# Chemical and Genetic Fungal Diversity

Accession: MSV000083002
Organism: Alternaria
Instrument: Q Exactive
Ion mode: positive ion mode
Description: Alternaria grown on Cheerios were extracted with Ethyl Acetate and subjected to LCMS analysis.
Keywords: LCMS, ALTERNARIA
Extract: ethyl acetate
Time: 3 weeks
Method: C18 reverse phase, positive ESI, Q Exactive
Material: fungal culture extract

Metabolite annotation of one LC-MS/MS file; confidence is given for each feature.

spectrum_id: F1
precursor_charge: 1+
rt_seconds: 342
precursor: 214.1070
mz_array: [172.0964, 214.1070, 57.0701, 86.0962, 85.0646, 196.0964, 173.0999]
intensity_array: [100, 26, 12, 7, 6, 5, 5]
ion: ["C8H14NO3+ loss of C2H2O", "precursor", "C4H9+", "C5H12N+", "C5H9O+", "C10H14NO3+ loss of H2O", null]
ID: Composition C10H16NO4+; not identified further.

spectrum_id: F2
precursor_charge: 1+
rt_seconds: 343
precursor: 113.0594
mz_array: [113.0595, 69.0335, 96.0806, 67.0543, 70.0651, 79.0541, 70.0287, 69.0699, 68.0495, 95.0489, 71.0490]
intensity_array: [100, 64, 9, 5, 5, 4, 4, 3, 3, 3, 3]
ion: ["precursor", "C4H5O+ loss of C2H4O", null, "C5H7+ loss of CH2O2", null, null, null, "C5H9+ loss of CO2", null, "C6H7O+ loss of H2O", "C4H7O+ loss of C2H2O"]
ID: Composition C6H9O2+; not identified further. Possibly formed in the source.

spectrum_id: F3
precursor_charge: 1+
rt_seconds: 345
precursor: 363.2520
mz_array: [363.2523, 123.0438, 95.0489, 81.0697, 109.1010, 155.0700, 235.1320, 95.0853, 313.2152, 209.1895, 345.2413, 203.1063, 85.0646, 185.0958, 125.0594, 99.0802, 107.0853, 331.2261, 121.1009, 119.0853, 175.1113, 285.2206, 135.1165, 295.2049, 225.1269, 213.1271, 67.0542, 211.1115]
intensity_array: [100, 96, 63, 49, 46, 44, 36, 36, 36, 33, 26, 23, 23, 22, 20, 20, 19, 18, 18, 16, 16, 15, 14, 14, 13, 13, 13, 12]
ion: ["precursor", "C7H7O2+", "C6H7O+", "C6H9+", "C8H13+", "C8H11O3+", "C14H19O3+", "C7H11+", "C21H29O2+ loss of CH6O2", "C14H25O+", "C22H33O3+ loss of H2O", "C13H15O2+", "C5H9O+", "C13H13O+", "C7H9O2+", "C6H11O+", "C8H11+", "C21H31O3+ loss of CH4O", null, "C9H11+", "C12H15O+", "C20H29O+ loss of C2H6O3", "C10H15+", "C21H27O+ loss of CH8O3", null, null, "C5H7+", null]
ID: Composition C22H35O4+; not identified further. Likely class: Prenol lipids.

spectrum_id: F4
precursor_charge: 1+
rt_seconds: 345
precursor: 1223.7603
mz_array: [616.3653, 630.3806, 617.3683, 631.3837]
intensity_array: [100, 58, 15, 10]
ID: Not annotated.

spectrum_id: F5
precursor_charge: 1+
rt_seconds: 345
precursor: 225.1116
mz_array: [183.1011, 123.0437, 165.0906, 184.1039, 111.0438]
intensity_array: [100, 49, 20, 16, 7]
ion: ["C10H15O3+ loss of C2H2O", "C7H7O2+", "C10H13O2+ loss of C2H4O2", null, "C6H7O2+"]
ID: Likely formula C12H16O4 ([M+H]+, ion C12H17O4+).

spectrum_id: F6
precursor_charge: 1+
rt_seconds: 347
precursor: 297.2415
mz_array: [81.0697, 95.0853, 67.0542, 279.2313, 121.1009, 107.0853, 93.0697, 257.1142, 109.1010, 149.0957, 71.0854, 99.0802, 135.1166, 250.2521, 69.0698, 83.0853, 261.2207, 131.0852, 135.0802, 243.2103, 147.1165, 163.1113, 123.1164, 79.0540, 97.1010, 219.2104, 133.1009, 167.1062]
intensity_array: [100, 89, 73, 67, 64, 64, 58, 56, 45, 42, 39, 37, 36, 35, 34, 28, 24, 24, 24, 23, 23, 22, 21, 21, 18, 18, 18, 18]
ion: ["C6H9+", "C7H11+", "C5H7+", "C18H31O2+ loss of H2O", null, "C8H11+", "C7H9+", null, "C8H13+", "C10H13O+", "C5H11+", "C6H11O+", "C10H15+", null, "C5H9+", "C6H11+", "C18H29O+ loss of 2 H2O", "C10H11+", "C9H11O+", "C18H27+ loss of 3 H2O", "C11H15+", "C11H15O+", "C9H15+", "C6H7+", "C7H13+", "C16H27+ loss of C2H6O3", "C10H13+", "C10H15O2+"]
ID: Composition C18H33O3+; not identified further.

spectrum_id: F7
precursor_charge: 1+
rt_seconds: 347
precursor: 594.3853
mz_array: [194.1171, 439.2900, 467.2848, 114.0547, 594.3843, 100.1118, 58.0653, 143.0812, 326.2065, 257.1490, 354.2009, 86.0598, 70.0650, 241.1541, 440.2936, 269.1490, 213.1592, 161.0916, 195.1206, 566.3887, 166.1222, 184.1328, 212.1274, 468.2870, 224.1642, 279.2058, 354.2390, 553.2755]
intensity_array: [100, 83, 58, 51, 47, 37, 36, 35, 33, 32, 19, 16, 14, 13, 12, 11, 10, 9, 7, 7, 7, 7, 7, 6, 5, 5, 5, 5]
ion: ["C11H16NO2+", "C22H39N4O5+", "C23H39N4O6+", "C5H8NO2+", "precursor", "C6H14N+", "C3H8N+", "C6H11N2O2+", "C16H28N3O4+", "C12H21N2O4+", "C17H28N3O5+", "C4H8NO+", "C4H8N+", "C12H21N2O3+", null, "C13H21N2O4+", "C11H21N2O2+", "C6H13N2O3+", null, "C29H52N5O6+ loss of CO", "C10H16NO+", "C10H18NO2+", "C11H18NO3+", null, "C13H22NO2+", "C16H27N2O2+", null, null]
ID: Likely formula C30H51N5O7 ([M+H]+, ion C30H52N5O7+). Likely class: Peptidomimetics.

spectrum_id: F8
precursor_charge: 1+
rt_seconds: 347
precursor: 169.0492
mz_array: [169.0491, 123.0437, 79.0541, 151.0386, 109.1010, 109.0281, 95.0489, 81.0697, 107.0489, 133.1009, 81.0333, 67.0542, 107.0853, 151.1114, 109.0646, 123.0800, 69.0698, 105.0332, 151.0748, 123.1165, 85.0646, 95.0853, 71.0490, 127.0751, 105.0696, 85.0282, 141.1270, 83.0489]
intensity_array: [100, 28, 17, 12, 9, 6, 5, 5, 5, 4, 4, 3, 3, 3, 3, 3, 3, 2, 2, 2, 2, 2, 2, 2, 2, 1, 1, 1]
ion: ["precursor", "C7H7O2+ loss of CH2O2", "C6H7+ loss of C2H2O4", "C8H7O3+ loss of H2O", null, "C6H5O2+ loss of C2H4O2", "C6H7O+ loss of C2H2O3", "C6H9+ loss of C2O4", "C7H7O+ loss of CH2O3", null, "C5H5O+ loss of C3H4O3", "C5H7+", null, null, null, null, "C5H9+ loss of C3O4", "C7H5O+ loss of CH2O2 + H2O", null, null, "C5H9O+ loss of C3O3", null, "C4H7O+ loss of C4H2O3", null, null, "C4H5O2+ loss of C4H4O2", null, "C5H7O+ loss of C3H2O3"]
ID: Likely formula C8H8O4 ([M+H]+, ion C8H9O4+).
Possible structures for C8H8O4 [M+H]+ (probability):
Norcantharidin, O=C1OC(=O)C2C3CCC(O3)C12 (0.06)
5,7,9-trioxatricyclo[6.3.0.02,6]undec-10-en-4-one, O=C1CC2C(O1)OC1OC=CC12 (0.04)
other (0.90)

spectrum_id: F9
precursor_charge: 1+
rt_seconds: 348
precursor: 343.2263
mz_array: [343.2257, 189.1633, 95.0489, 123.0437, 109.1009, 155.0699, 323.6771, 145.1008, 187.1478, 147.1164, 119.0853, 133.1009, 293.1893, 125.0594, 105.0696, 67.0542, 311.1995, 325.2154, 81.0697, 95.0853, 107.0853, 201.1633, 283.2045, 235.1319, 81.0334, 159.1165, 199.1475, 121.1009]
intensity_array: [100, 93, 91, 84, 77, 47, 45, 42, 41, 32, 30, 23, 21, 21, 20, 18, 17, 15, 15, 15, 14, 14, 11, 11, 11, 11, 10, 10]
ion: ["precursor", "C14H21+", "C6H7O+", "C7H7O2+", "C8H13+", "C8H11O3+", null, "C11H13+", "C14H19+", "C11H15+", "C9H11+", "C10H13+", "C21H25O+ loss of CH6O2", "C7H9O2+", "C8H9+", "C5H7+", "C21H27O2+ loss of CH4O", "C22H29O2+ loss of H2O", "C6H9+", "C7H11+", "C8H11+", "C15H21+", "C20H27O+ loss of C2H4O2", "C14H19O3+", "C5H5O+", "C12H15+", "C15H19+", null]
ID: Composition C22H31O3+; not identified further. Likely class: Prenol lipids.

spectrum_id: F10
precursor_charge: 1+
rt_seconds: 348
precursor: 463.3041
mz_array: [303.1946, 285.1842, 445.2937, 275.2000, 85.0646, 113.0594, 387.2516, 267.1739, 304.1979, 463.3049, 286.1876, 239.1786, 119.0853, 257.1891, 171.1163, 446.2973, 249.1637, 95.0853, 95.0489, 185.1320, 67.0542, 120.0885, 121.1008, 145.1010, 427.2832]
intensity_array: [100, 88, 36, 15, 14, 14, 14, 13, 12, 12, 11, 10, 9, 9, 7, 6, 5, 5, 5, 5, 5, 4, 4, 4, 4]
ion: ["C19H27O3+", "C19H25O2+", "C27H41O5+ loss of H2O", "C18H27O2+", "C5H9O+", "C6H9O2+", "C24H35O4+ loss of C3H8O2", null, null, "precursor", null, "C18H23+", "C9H11+", "C18H25O+", "C13H15+", null, "C19H21+", "C7H11+", "C6H7O+", "C14H17+", "C5H7+", null, null, "C11H13+", "C27H39O4+ loss of 2 H2O"]
ID: Composition C27H43O6+; not identified further. Likely class: Steroids and steroid derivatives.

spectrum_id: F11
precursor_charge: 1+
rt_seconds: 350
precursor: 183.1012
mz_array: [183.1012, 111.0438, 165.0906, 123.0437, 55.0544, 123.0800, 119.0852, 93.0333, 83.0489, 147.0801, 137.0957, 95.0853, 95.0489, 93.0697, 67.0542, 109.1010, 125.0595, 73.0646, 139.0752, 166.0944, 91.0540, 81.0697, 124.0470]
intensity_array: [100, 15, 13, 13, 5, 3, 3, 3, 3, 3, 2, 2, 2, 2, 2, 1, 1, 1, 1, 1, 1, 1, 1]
ion: ["precursor", "C6H7O2+ loss of C4H8O", "C10H13O2+ loss of H2O", "C7H7O2+ loss of C3H8O", "C4H7+", "C8H11O+ loss of C2H4O2", "C9H11+ loss of CH2O2 + H2O", "C6H5O+ loss of C4H10O2", "C5H7O+", "C10H11O+ loss of 2 H2O", "C9H13O+ loss of CH2O2", "C7H11+ loss of C3H4O3", "C6H7O+ loss of C4H8O2", "C7H9+ loss of C3H6O3", "C5H7+", "C8H13+ loss of C2H2O3", "C7H9O2+ loss of C3H6O", "C4H9O+", "C8H11O2+ loss of C2H4O", null, "C7H7+ loss of C3H8O3", "C6H9+", null]
ID: Composition C10H15O3+; not identified further.

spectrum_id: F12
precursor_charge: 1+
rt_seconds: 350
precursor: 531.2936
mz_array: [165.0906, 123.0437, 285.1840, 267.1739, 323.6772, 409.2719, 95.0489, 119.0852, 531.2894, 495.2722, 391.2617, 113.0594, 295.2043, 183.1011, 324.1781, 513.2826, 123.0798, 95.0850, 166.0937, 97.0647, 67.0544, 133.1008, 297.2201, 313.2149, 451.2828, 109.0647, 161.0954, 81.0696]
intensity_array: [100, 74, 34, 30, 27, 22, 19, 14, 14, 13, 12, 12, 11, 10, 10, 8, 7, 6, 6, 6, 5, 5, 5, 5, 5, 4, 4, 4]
ion: ["C10H13O2+", "C7H7O2+", "C19H25O2+", "C19H23O+", null, "C27H37O3+", "C6H7O+", "C9H11+", "precursor", "C30H39O6+ loss of 2 H2O", "C27H35O2+", "C6H9O2+", "C21H27O+", "C10H15O3+", null, "C30H41O7+ loss of H2O", "C8H11O+", "C7H11+", null, "C6H9O+", "C5H7+", "C10H13+", "C21H29O+", "C21H29O2+", "C29H39O4+ loss of CH4O4", "C7H9O+", "C11H13O+", "C6H9+"]
ID: Composition C30H43O8+; not identified further.

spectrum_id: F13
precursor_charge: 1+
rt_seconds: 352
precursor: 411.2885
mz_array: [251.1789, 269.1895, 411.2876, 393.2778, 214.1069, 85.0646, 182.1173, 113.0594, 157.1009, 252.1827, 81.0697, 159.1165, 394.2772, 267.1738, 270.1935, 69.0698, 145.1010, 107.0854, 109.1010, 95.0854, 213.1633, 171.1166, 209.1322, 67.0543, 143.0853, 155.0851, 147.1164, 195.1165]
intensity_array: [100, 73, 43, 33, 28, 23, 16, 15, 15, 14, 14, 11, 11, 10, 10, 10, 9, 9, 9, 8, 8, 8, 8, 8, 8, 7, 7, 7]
ion: ["C19H23+", "C19H25O+", "precursor", "C27H37O2+ loss of H2O", null, "C5H9O+", null, "C6H9O2+", "C12H13+", null, "C6H9+", "C12H15+", null, "C19H23O+", null, "C5H9+", "C11H13+", "C8H11+", "C8H13+", "C7H11+", "C16H21+", "C13H15+", "C16H17+", "C5H7+", "C11H11+", "C12H11+", "C11H15+", "C15H15+"]
ID: Tentative composition C27H39O3+.

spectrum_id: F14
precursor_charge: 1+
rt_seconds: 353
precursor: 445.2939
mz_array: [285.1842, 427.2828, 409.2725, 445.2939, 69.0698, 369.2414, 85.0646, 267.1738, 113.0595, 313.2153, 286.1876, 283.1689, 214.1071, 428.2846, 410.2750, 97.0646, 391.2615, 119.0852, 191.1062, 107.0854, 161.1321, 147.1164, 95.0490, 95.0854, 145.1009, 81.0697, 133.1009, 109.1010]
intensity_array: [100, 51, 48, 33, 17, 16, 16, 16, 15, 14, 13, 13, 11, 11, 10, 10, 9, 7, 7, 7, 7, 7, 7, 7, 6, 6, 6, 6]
ion: ["C19H25O2+", "C27H39O4+ loss of H2O", "C27H37O3+ loss of 2 H2O", "precursor", "C5H9+", "C24H33O3+ loss of C3H8O2", "C5H9O+", "C19H23O+", "C6H9O2+", "C21H29O2+", null, "C19H23O2+", null, null, null, "C6H9O+", "C27H35O2+ loss of 3 H2O", "C9H11+", "C12H15O2+", "C8H11+", "C12H17+", "C11H15+", "C6H7O+", "C7H11+", "C11H13+", "C6H9+", "C10H13+", "C8H13+"]
ID: Composition C27H41O5+; not identified further. Likely class: Steroids and steroid derivatives.

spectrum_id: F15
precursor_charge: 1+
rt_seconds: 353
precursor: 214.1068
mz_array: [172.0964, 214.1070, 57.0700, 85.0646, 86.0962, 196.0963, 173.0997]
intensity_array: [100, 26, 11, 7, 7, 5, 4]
ion: ["C8H14NO3+ loss of C2H2O", "precursor", "C4H9+", "C5H9O+", "C5H12N+", "C10H14NO3+ loss of H2O", null]
ID: Composition C10H16NO4+; not identified further.

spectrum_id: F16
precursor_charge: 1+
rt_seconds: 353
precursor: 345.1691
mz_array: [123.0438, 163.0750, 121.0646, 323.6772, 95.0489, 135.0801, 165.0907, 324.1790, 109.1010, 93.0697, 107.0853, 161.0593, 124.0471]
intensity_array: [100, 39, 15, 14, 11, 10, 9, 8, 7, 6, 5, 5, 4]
ion: ["C7H7O2+", "C10H11O2+", "C8H9O+", null, "C6H7O+", "C9H11O+", "C10H13O2+", null, "C8H13+", "C7H9+", "C8H11+", "C10H9O2+", null]
ID: Composition C20H25O5+; not identified further.

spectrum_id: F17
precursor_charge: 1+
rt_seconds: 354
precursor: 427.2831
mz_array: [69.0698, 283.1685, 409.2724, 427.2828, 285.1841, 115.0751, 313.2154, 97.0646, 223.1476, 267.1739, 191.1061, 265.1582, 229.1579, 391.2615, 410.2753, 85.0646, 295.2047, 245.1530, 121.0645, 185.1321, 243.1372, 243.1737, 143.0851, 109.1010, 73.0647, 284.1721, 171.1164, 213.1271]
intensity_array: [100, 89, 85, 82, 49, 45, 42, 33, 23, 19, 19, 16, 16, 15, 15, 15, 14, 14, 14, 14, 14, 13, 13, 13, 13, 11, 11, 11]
ion: ["C5H9+", "C19H23O2+", "C27H37O3+ loss of H2O", "precursor", "C19H25O2+", "C6H11O2+", "C21H29O2+", "C6H9O+", "C17H19+", "C19H23O+", "C12H15O2+", "C19H21O+", "C16H21O+", "C27H35O2+ loss of 2 H2O", null, "C5H9O+", "C21H27O+", "C16H21O2+", "C8H9O+", "C14H17+", "C16H19O2+", "C17H23O+", "C11H11+", "C8H13+", "C4H9O+", null, "C13H15+", "C15H17O+"]
ID: Composition C27H39O4+; not identified further.

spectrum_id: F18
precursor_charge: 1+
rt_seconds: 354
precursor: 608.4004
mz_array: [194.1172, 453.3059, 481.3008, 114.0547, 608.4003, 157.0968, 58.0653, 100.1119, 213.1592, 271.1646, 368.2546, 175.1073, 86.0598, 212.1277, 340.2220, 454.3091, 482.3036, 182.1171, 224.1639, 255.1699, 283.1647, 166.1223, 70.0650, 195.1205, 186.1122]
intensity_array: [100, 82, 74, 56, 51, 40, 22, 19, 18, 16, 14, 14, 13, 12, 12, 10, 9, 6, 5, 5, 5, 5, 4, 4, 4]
ion: ["C11H16NO2+", "C23H41N4O5+", "C24H41N4O6+", "C5H8NO2+", "precursor", "C7H13N2O2+", "C3H8N+", "C6H14N+", "C11H21N2O2+", "C13H23N2O4+", null, "C7H15N2O3+", "C4H8NO+", "C11H18NO3+", "C17H30N3O4+", null, null, "C10H16NO2+", "C13H22NO2+", "C13H23N2O3+", "C14H23N2O4+", "C10H16NO+", "C4H8N+", null, "C9H16NO3+"]
ID: Likely formula C31H53N5O7 ([M+H]+, ion C31H54N5O7+). Likely class: Peptidomimetics.
Possible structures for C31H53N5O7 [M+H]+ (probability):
CCC(C)C1NC(=O)C2CCCN2C(=O)C(C(C)CC)OC(=O)CCNC(=O)C(C)N(C)C(=O)C(C(C)CC)N(C)C1=O (0.07)
CCC(C)C1N=C(O)C2CCCN2C(=O)C(CC(C)C)OC(=O)CCN=C(O)C(C)N(C)C(=O)C(C(C)CC)N(C)C1=O (0.06)
other (0.87)

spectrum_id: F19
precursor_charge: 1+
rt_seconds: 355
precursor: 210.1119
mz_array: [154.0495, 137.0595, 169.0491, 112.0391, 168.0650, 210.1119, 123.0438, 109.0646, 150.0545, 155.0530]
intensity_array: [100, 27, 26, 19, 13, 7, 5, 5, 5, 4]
ion: ["C7H8NO3+ loss of C4H8", "C8H9O2+ loss of C3H7NO", null, "C5H6NO2+ loss of C6H10O", "C8H10NO3+ loss of C3H6", "precursor", "C7H7O2+ loss of C4H9NO", "C7H9O+", "C8H8NO2+ loss of C3H8O", null]
ID: Likely formula C11H15NO3 ([M+H]+, ion C11H16NO3+).

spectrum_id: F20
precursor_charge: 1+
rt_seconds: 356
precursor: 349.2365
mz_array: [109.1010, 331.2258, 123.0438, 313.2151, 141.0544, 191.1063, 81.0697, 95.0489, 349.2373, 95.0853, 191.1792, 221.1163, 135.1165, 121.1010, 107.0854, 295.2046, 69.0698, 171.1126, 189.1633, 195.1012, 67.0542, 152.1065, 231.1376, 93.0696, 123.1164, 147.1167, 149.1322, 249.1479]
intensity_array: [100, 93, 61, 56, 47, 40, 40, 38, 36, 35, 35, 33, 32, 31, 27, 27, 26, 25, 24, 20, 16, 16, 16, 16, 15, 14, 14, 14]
ion: ["C8H13+", "C21H31O3+ loss of H2O", "C7H7O2+", "C21H29O2+ loss of 2 H2O", "C7H9O3+", "C12H15O2+", "C6H9+", "C6H7O+", "precursor", "C7H11+", "C14H23+", "C13H17O3+", "C10H15+", null, "C8H11+", "C21H27O+ loss of 3 H2O", "C5H9+", null, "C14H21+", "C11H15O3+", "C5H7+", null, "C15H19O2+", "C7H9+", "C9H15+", "C11H15+", "C11H17+", "C15H21O3+"]
ID: Composition C21H33O4+; not identified further. Likely class: Prenol lipids.
